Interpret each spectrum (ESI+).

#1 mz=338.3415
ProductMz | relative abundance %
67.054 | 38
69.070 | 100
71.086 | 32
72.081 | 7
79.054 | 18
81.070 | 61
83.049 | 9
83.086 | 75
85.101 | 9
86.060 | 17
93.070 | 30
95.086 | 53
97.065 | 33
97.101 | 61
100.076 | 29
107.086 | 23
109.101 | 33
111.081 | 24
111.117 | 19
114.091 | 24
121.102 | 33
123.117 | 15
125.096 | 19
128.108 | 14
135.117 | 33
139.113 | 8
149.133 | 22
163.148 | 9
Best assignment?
FA 22:1 amide, C22H43NO, [M+H]+ (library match). Compound class: fatty acid amide. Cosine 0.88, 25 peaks. Elutes at 15.5 min.
Assigned peaks: 163.148 = C12H19+; 149.133 = C11H17+; 135.117 = C10H15+; 128.108 = C7H14NO+; 125.096 = C8H13O+; 123.117 = C9H15+; 121.102 = C9H13+; 114.091 = C6H12NO+; 111.117 = C8H15+; 111.081 = C7H11O+; 109.101 = C8H13+; 107.086 = C8H11+; 100.076 = C5H10NO+; 97.101 = C7H13+; 97.065 = C6H9O+; 95.086 = C7H11+; 93.070 = C7H9+; 86.060 = C4H8NO+; 85.101 = C6H13+; 83.086 = C6H11+; 81.070 = C6H9+; 71.086 = C5H11+; 69.070 = C5H9+; 67.054 = C5H7+

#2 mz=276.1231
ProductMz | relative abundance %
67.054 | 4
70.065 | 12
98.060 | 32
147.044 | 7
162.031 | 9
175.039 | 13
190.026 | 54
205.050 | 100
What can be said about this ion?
C15H18NO4+; most likely C15H17NO4 as [M+H]+. No structure assigned. (p = 0.99). Elutes at 15.8 min.
Assigned peaks: 205.050 = C11H9O4+ loss of C4H9N; 190.026 = C10H6O4+•; 175.039 = C10H7O3+; 147.044 = C9H7O2+; 98.060 = C5H8NO+; 70.065 = C4H8N+; 67.054 = C5H7+
Chance of each structure for C15H17NO4 [M+H]+: COc1cc2c(cc1C=CC(=O)N1CCCC1)OCO2 (0.49); COc1cc(C=CC(=O)N2CCCC2)cc2c1OCO2 (0.05); not listed (0.46)

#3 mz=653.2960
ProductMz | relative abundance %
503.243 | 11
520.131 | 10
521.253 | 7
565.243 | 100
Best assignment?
No confident match or formula. Elutes at 15.6 min.

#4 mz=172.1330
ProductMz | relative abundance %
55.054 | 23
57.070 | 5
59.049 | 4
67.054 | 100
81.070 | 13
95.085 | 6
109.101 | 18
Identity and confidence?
The ion is C9H18NO2+. (p = 0.99). Elutes at 15.6 min.
Assigned peaks: 109.101 = C8H13+ loss of CH5NO2; 95.085 = C7H11+ loss of C2H7NO2; 81.070 = C6H9+ loss of C3H9NO2; 67.054 = C5H7+; 59.049 = C3H7O+; 57.070 = C4H9+; 55.054 = C4H7+

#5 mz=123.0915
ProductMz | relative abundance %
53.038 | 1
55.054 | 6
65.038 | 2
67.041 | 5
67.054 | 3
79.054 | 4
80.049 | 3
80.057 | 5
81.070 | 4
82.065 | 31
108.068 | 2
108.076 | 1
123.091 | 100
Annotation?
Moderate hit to 2,3,5-Trimethylpyrazine, Cc1cnc(C)c(C)n1; C7H10N2 as [M+H]+. The formula is firmer than the structure. (Organoheterocyclic compounds > Diazines). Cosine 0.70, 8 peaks. Elutes at 15.8 min.
Assigned peaks: 123.091 = precursor; 82.065 = C5H8N+ loss of C2H3N; 80.049 = C5H6N+ loss of C2H5N; 55.054 = C4H7+ loss of C3H4N2; 53.038 = C4H5+ loss of C3H6N2

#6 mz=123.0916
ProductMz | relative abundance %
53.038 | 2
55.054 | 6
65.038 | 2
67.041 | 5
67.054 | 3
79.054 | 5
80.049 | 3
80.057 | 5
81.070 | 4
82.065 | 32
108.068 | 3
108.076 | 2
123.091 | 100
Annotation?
Tentative: 2,3,5-Trimethylpyrazine (C7H10N2, [M+H]+), Cc1cnc(C)c(C)n1, or a close isomer. Compound class: Diazines. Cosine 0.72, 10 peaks. Elutes at 15.5 min.
Assigned peaks: 123.091 = precursor; 82.065 = C5H8N+ loss of C2H3N; 80.049 = C5H6N+ loss of C2H5N; 55.054 = C4H7+ loss of C3H4N2; 53.038 = C4H5+ loss of C3H6N2

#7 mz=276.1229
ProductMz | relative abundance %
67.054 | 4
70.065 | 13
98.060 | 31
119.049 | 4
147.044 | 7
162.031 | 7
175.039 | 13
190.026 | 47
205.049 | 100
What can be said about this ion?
C15H18NO4+; most likely C15H17NO4 as [M+H]+. No structure assigned. (p = 0.99). Elutes at 15.3 min.
Assigned peaks: 205.049 = C11H9O4+ loss of C4H9N; 190.026 = C10H6O4+•; 175.039 = C10H7O3+; 147.044 = C9H7O2+; 119.049 = C8H7O+; 98.060 = C5H8NO+; 70.065 = C4H8N+; 67.054 = C5H7+
Chance of each structure for C15H17NO4 [M+H]+: COc1cc2c(cc1C=CC(=O)N1CCCC1)OCO2 (0.49); COc1cc(C=CC(=O)N2CCCC2)cc2c1OCO2 (0.05); not listed (0.46)

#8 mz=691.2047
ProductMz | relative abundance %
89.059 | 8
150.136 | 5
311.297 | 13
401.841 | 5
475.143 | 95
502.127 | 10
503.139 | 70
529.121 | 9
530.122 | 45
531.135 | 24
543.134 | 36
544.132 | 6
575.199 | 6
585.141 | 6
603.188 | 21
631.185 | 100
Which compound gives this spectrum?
Not annotated. Elutes at 15.4 min.

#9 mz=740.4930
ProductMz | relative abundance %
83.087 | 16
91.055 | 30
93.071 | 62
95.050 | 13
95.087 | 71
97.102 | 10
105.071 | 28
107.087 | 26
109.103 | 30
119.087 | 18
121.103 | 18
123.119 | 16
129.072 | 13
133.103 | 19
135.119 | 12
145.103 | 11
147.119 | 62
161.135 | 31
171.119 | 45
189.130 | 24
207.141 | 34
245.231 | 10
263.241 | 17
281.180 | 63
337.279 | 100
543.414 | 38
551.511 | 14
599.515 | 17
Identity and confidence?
Not annotated. Elutes at 15.4 min.

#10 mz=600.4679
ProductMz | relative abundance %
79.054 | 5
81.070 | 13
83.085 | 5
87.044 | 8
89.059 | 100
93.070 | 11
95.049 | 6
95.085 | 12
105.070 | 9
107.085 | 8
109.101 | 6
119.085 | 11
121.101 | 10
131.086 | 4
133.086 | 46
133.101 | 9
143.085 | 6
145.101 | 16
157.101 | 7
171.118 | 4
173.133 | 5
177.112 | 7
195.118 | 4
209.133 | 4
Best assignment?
Polidocanol, CCCCCCCCCCCCOCCOCCOCCOCCOCCOCCOCCOCCOCCO or a close isomer (C30H62O10, [M+NH4]+). (p = 0.91). Elutes at 15.3 min.
Assigned peaks: 209.133 = C16H17+; 177.112 = C8H17O4+; 173.133 = C13H17+; 157.101 = C12H13+; 145.101 = C11H13+; 143.085 = C11H11+; 133.101 = C10H13+; 133.086 = C6H13O3+; 131.086 = C10H11+; 121.101 = C9H13+; 119.085 = C9H11+; 109.101 = C8H13+; 107.085 = C8H11+; 105.070 = C8H9+; 95.085 = C7H11+; 95.049 = C6H7O+; 93.070 = C7H9+; 89.059 = C4H9O2+; 87.044 = C4H7O2+; 83.085 = C6H11+; 81.070 = C6H9+; 79.054 = C6H7+
Chance of each structure for C30H62O10 [M+NH4]+: Polidocanol, CCCCCCCCCCCCOCCOCCOCCOCCOCCOCCOCCOCCOCCO (0.48); not listed (0.52)

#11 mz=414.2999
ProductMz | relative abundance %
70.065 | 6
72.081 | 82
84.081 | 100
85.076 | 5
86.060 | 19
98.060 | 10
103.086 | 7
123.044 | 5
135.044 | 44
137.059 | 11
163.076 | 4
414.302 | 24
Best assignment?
The ion is C26H40NO3+. Class: Benzodioxoles. (p = 1.00). Elutes at 15.3 min.
Assigned peaks: 414.302 = precursor; 163.076 = C10H11O2+; 137.059 = C8H9O2+; 135.044 = C8H7O2+; 123.044 = C7H7O2+; 98.060 = C5H8NO+; 86.060 = C4H8NO+; 84.081 = C5H10N+; 72.081 = C4H10N+; 70.065 = C4H8N+

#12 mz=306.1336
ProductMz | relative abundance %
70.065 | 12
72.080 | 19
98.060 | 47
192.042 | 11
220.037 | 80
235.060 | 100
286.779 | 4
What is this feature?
The ion is C16H20NO5+. (p = 1.00). Elutes at 15.3 min.
Assigned peaks: 235.060 = C12H11O5+ loss of C4H9N; 220.037 = C11H8O5+•; 98.060 = C5H8NO+; 72.080 = C4H10N+; 70.065 = C4H8N+

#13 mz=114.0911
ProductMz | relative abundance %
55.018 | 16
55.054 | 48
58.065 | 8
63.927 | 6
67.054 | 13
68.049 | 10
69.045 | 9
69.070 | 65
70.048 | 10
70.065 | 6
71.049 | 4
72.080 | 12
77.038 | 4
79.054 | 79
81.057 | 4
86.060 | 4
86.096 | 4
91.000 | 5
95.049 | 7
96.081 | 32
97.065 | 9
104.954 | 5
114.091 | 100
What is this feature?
The ion is C6H12NO+. (p = 1.00). Elutes at 15.8 min.
Assigned peaks: 114.091 = precursor; 97.065 = C6H9O+ loss of NH3; 96.081 = C6H10N+ loss of H2O; 86.096 = C5H12N+ loss of CO; 86.060 = C4H8NO+ loss of C2H4; 79.054 = C6H7+ loss of H2O + NH3; 72.080 = C4H10N+ loss of C2H2O; 70.065 = C4H8N+ loss of C2H4O; 69.070 = C5H9+ loss of CH3NO; 68.049 = C4H6N+ loss of C2H6O; 67.054 = C5H7+ loss of CH5NO; 58.065 = C3H8N+ loss of C3H4O; 55.054 = C4H7+ loss of C2H5NO; 55.018 = C3H3O+ loss of C3H9N

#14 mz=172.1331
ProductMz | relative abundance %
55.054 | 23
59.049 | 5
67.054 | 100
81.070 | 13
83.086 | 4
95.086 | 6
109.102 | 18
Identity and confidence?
The ion is C9H18NO2+. (p = 0.99). Elutes at 15.5 min.
Assigned peaks: 109.102 = C8H13+ loss of CH5NO2; 95.086 = C7H11+ loss of C2H7NO2; 83.086 = C6H11+ loss of C3H7NO2; 81.070 = C6H9+ loss of C3H9NO2; 67.054 = C5H7+; 59.049 = C3H7O+; 55.054 = C4H7+

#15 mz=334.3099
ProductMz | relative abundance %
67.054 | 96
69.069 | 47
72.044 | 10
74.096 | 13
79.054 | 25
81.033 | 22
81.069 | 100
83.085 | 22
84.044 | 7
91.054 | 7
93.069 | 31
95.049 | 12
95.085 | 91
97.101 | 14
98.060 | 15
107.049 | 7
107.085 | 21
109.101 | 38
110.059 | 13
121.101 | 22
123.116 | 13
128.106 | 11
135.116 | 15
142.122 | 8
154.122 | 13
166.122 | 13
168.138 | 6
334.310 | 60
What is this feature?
The ion is C22H40NO+. Class: Fatty Acyls. (p = 1.00). Elutes at 15.5 min.
Assigned peaks: 334.310 = precursor; 168.138 = C10H18NO+; 166.122 = C10H16NO+; 154.122 = C9H16NO+; 142.122 = C8H16NO+; 135.116 = C10H15+; 128.106 = C7H14NO+; 123.116 = C9H15+; 121.101 = C9H13+; 110.059 = C6H8NO+; 109.101 = C8H13+; 107.085 = C8H11+; 107.049 = C7H7O+; 98.060 = C5H8NO+; 97.101 = C7H13+; 95.085 = C7H11+; 95.049 = C6H7O+; 93.069 = C7H9+; 91.054 = C7H7+; 84.044 = C4H6NO+; 83.085 = C6H11+; 81.069 = C6H9+; 81.033 = C5H5O+; 79.054 = C6H7+; 74.096 = C4H12N+; 72.044 = C3H6NO+; 69.069 = C5H9+; 67.054 = C5H7+

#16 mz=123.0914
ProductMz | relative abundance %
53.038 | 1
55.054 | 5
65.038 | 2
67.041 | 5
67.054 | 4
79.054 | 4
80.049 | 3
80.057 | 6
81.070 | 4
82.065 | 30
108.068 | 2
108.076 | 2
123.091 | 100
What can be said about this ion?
Formula C7H10N2, ion [M+H]+. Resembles 2,3,5-Trimethylpyrazine (Cc1cnc(C)c(C)n1) but not peak for peak; possibly an isomer. Belongs to Organoheterocyclic compounds > Diazines. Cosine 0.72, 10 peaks. Elutes at 15.7 min.
Assigned peaks: 123.091 = precursor; 82.065 = C5H8N+ loss of C2H3N; 80.049 = C5H6N+ loss of C2H5N; 55.054 = C4H7+ loss of C3H4N2; 53.038 = C4H5+ loss of C3H6N2

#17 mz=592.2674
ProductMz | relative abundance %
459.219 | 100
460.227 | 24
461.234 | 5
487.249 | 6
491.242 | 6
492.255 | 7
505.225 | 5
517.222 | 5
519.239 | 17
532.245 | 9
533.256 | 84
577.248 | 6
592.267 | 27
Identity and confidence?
Unassigned. Elutes at 15.5 min.

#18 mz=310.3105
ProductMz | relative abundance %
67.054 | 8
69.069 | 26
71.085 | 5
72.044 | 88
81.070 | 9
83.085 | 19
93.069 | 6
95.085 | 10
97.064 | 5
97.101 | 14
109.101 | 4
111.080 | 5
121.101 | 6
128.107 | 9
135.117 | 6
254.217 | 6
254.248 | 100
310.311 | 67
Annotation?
The ion is C20H40NO+. (p = 1.00). Elutes at 15.8 min.
Assigned peaks: 310.311 = precursor; 254.248 = C16H32NO+ loss of C4H8; 135.117 = C10H15+; 128.107 = C7H14NO+; 121.101 = C9H13+; 111.080 = C7H11O+; 109.101 = C8H13+; 97.101 = C7H13+; 97.064 = C6H9O+; 95.085 = C7H11+; 93.069 = C7H9+; 83.085 = C6H11+; 81.070 = C6H9+; 72.044 = C3H6NO+; 71.085 = C5H11+; 69.069 = C5H9+; 67.054 = C5H7+

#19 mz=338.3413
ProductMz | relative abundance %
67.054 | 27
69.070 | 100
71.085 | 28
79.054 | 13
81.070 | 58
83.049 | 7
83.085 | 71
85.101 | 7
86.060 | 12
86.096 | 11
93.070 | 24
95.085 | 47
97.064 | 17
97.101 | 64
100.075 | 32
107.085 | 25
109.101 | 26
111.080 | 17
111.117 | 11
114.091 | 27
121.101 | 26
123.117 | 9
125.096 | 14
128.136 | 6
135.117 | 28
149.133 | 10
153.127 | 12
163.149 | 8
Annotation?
FA 22:1 amide, C22H43NO, [M+H]+ (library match). Class: fatty acid amide. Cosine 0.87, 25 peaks. Elutes at 15.4 min.
Assigned peaks: 153.127 = C10H17O+; 149.133 = C11H17+; 135.117 = C10H15+; 125.096 = C8H13O+; 123.117 = C9H15+; 121.101 = C9H13+; 114.091 = C6H12NO+; 111.117 = C8H15+; 111.080 = C7H11O+; 109.101 = C8H13+; 107.085 = C8H11+; 100.075 = C5H10NO+; 97.101 = C7H13+; 97.064 = C6H9O+; 95.085 = C7H11+; 93.070 = C7H9+; 86.060 = C4H8NO+; 85.101 = C6H13+; 83.085 = C6H11+; 81.070 = C6H9+; 71.085 = C5H11+; 69.070 = C5H9+; 67.054 = C5H7+

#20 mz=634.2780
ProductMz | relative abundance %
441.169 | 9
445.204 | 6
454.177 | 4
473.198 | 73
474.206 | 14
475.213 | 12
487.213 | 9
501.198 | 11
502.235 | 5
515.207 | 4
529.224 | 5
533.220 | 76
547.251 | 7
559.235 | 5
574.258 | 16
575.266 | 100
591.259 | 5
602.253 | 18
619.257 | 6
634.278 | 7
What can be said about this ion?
Unassigned. Elutes at 15.4 min.

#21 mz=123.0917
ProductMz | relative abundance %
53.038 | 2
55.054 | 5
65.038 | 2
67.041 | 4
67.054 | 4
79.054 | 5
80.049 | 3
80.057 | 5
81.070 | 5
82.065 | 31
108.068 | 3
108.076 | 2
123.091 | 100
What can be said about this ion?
C7H10N2, [M+H]+: 2,3,5-Trimethylpyrazine or an isomer (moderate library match). c1(C)ncc(C)nc1C. Belongs to Organoheterocyclic compounds > Diazines. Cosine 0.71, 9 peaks. Elutes at 15.8 min.
Assigned peaks: 123.091 = precursor; 82.065 = C5H8N+ loss of C2H3N; 80.049 = C5H6N+ loss of C2H5N; 55.054 = C4H7+ loss of C3H4N2; 53.038 = C4H5+ loss of C3H6N2

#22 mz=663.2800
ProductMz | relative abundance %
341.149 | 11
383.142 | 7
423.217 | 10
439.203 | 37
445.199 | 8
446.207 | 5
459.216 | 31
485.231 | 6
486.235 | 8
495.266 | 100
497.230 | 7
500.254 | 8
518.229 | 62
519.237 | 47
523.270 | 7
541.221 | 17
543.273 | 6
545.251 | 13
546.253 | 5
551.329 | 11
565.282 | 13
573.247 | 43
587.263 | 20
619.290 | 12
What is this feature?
Unassigned. Elutes at 15.4 min.

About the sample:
Sample origin: Piper
Acquired on: Orbitrap ID-X
Preparation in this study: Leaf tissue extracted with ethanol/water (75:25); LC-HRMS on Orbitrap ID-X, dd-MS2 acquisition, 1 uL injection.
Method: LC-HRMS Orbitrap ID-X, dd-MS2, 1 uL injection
Material: leaf
Extract: ethanol/water 75:25
Project: Piper Plants LC-HRMS Screening
